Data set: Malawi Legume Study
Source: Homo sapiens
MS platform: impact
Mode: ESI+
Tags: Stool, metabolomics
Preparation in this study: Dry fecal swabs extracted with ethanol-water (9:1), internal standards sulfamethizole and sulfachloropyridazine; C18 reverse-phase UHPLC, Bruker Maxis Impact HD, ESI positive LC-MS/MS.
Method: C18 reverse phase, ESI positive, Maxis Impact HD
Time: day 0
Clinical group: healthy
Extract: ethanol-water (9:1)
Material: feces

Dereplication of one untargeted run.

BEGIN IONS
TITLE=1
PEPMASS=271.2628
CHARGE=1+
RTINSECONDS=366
81.0700 659 C6H9+
82.0737 38
83.0854 305 C6H11+
84.0888 100
85.0617 44
85.0990 44
95.0856 999 C7H11+
96.0899 140
97.1012 530 C7H13+
99.0820 31
109.1010 714 C8H13+
110.1057 96
111.1134 72
112.1205 82
123.1173 284 C9H15+
124.1190 31
125.1336 35
137.1326 265 C10H17+
139.1470 80
151.1473 60
165.1627 47
166.1770 31
179.1806 53
235.2449 51
236.2502 48
253.2439 33
254.2527 49
271.2648 78 C17H35O2+ (precursor)
END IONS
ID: The ion is C17H35O2+. Confidence 1.00.

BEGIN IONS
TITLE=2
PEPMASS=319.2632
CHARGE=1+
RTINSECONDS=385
79.0554 151
81.0698 136 C6H9+
85.1006 89 C6H13+
87.0487 92
95.0496 207 C6H7O+
95.0840 133
96.0522 92
107.0599 92
107.0866 145
113.0598 999 C6H9O2+
121.1014 154 C9H13+
123.1161 126 C9H15+
133.1014 151 C10H13+
135.1188 139
163.1446 176
173.1301 176
183.1335 102
191.1788 130 C14H23+
223.1614 120
229.1944 145 C17H25+ loss of C4H10O2
231.2222 86
243.2020 92
245.2241 148
260.0529 86
283.2576 105
300.1203 89
301.2408 142
305.0767 111
END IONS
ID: The ion is C21H35O2+. Confidence 0.93.
Possible structures for C21H34O2 [M+H]+ (probability): CC(=O)OC1CCC2C3CCC4CCCCC4(C)C3CCC12C (14%) | COC(=O)C1(C)CCCC2(C)C3CCC(C(C)C)=CC3CCC12 (7%) | Methasterone, CC1CC2(C)C(CCC3C2CCC2(C)C3CCC2(C)O)CC1=O (7%) | C=C1CCCC2C1(C)CCC(C)C2(C)CCC(C)=CC(=O)OC (5%) | something else (67%)

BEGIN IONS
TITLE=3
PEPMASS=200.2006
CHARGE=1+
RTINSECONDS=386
83.0861 68 C6H11+
84.0804 114 C5H10N+
95.0852 51 C7H11+
97.1012 58 C7H13+
114.9695 48
137.9555 51
176.9536 46
177.9766 46
182.9679 46
200.2015 999 C12H26NO+ (precursor)
END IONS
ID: The ion is C12H26NO+. Confidence 0.96.

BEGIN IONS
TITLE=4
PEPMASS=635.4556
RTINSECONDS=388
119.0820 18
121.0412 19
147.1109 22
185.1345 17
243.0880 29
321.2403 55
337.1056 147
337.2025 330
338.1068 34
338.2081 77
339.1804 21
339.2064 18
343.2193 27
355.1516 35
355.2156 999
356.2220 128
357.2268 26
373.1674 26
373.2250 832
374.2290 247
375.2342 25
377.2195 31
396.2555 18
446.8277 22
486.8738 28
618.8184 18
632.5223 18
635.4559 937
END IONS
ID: Unassigned.

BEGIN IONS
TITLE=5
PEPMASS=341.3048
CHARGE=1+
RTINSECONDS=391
81.0697 423 C6H9+
83.0858 216 C6H11+
87.0444 288 C4H7O2+
91.0538 127 C7H7+
93.0697 117 C7H9+
95.0855 597 C7H11+
97.1010 173 C7H13+
101.0594 127 C5H9O2+
107.0859 143 C8H11+
109.1009 301 C8H13+
111.1158 106 C8H15+
119.0857 104 C9H11+
121.1011 527 C9H13+
123.1175 233 C9H15+
133.1005 182 C10H13+
135.1172 372 C10H15+
149.1329 108 C11H17+
151.1479 113 C11H19+
161.1330 127 C12H17+
165.1642 120 C12H21+
175.1486 134 C13H19+
191.1792 180
205.1940 119
287.2717 550
288.2740 109
305.2828 403 C21H37O+ loss of 2 H2O
323.2946 999 C21H39O2+ loss of H2O
324.2978 175
END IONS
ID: C21H41O3+; most likely C21H40O3 as [M+H]+. No structure assigned. Confidence 0.98.
Possible structures for C21H40O3 [M+H]+ (probability): henicosa-12,15-diene-1,2,4-triol, CCCCCC=CCC=CCCCCCCCC(O)CC(O)CO (27%) | henicosa-12,15-diene-1,2,3-triol, CCCCCC=CCC=CCCCCCCCCC(O)C(O)CO (5%) | something else (68%)

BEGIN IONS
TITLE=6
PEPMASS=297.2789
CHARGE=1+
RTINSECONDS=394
79.0539 97 C6H7+
81.0700 209 C6H9+
83.0861 159 C6H11+
87.0443 449 C4H7O2+
93.0698 163 C7H9+
95.0856 265 C7H11+
97.0649 92 C6H9O+
97.1014 101 C7H13+
101.0602 80 C5H9O2+
107.0859 156 C8H11+
109.1014 176 C8H13+
111.1159 63 C8H15+
121.1012 403 C9H13+
122.1048 64
123.1161 102 C9H15+
125.1317 39 C9H17+
135.1169 344 C10H15+
137.1318 50 C10H17+
149.1321 115 C11H17+
163.1478 65 C12H19+
165.1635 51 C12H21+
179.1800 62 C13H23+
221.2267 46 C16H29+ loss of C3H8O2
235.2412 70 C17H31+ loss of C2H6O2
261.2573 543 C19H33+ loss of 2 H2O
262.2605 117
279.2675 207 C19H35O+ loss of H2O
297.2790 999 C19H37O2+ (precursor)
END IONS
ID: The ion is C19H37O2+. Confidence 1.00.

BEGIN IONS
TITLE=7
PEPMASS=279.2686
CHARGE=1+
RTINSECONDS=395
79.0569 45
81.0703 101 C6H9+
83.0488 24 C5H7O+
83.0855 84 C6H11+
93.0690 70 C7H9+
95.0861 212 C7H11+
97.0668 51
97.1009 73 C7H13+
107.0860 96 C8H11+
109.1000 143
111.1151 30
112.0847 24
121.1009 312 C9H13+
122.1036 35
123.1162 91 C9H15+
125.1347 22
135.1166 187 C10H15+
136.1217 30
137.1334 37
149.1323 73 C11H17+
151.1484 26 C11H19+
165.1647 44 C12H21+
177.1624 23
179.1798 49 C13H23+
183.1737 32 C12H23O+ loss of C7H12
261.2571 306 C19H33+ loss of H2O
262.2588 118
279.2695 999 C19H35O+ (precursor)
END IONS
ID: The ion is C19H35O+. Confidence 1.00. May be an in-source fragment of 6.

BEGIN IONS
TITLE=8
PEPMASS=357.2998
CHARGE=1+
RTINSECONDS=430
79.0540 201 C6H7+
81.0710 303
83.0853 143 C6H11+
91.0538 74 C7H7+
93.0697 469 C7H9+
95.0847 212 C7H11+
97.1006 230 C7H13+
107.0852 221 C8H11+
109.1022 265
111.1164 94 C8H15+
121.1016 702 C9H13+
123.1153 197
135.1162 375 C10H15+
136.1201 129
137.1330 118 C10H17+
149.1315 358 C11H17+
163.1460 110
179.1760 71
221.2275 67
247.2437 111
261.2575 999 C19H33+ loss of C2H8O4
262.2635 125
265.2517 373 C18H33O+ loss of C3H8O3
266.2533 80
279.2695 227
297.2768 86
321.2795 138 C21H37O2+ loss of 2 H2O
339.2895 424 C21H39O3+ loss of H2O
END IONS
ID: C21H41O4+; most likely C21H40O4 as [M+H]+. No structure assigned. Confidence 0.94.

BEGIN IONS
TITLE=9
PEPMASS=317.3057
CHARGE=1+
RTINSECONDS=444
75.0441 796 C3H7O2+
85.1005 210 C6H13+
93.0550 999 C3H9O3+
95.0746 96
99.1138 62
114.1374 72
133.1003 62
149.0082 59
149.0618 65
167.0918 79
END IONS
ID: Lipid MG O-16:0 (C19H40O3, [M+H]+); chains and positions are not fixed. Confidence 0.93.

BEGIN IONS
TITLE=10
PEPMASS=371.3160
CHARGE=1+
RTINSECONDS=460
79.0536 50 C6H7+
83.0455 69
89.0595 169
97.1026 102
98.1056 67
101.0613 50
121.1002 102 C9H13+
123.1164 59 C9H15+
129.0931 71
135.1170 142 C10H15+
139.1144 100
149.1303 92
155.1511 65
163.1377 61
167.1429 61 C11H19O+
172.1443 61
185.1567 52
195.1354 54
199.1696 100 C12H23O2+
205.1926 59
213.1971 100
220.2115 56
247.2403 282
265.2527 999 C18H33O+
266.2519 125
283.2615 408
335.2967 63
353.3052 54 C22H41O3+ loss of H2O
END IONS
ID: The ion is C22H43O4+. Confidence 0.92.

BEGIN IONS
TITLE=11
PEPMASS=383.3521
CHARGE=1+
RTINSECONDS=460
80.9500 172
81.0730 96
93.0691 62 C7H9+
109.1015 999 C8H13+
110.1046 89
121.0987 89
123.0422 82
123.1149 58
127.1118 93 C8H15O+
155.0685 82
173.0312 96
214.8729 100
239.2228 65
247.1620 65
254.9779 82
261.2520 130
264.2336 96
265.2725 120
270.9962 55
282.1196 79
291.1991 96
297.0276 96
321.3274 62
327.2143 55
339.3498 113
341.1794 89
343.1668 58
365.3448 62
END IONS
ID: The ion is C24H47O3+. Confidence 0.91.
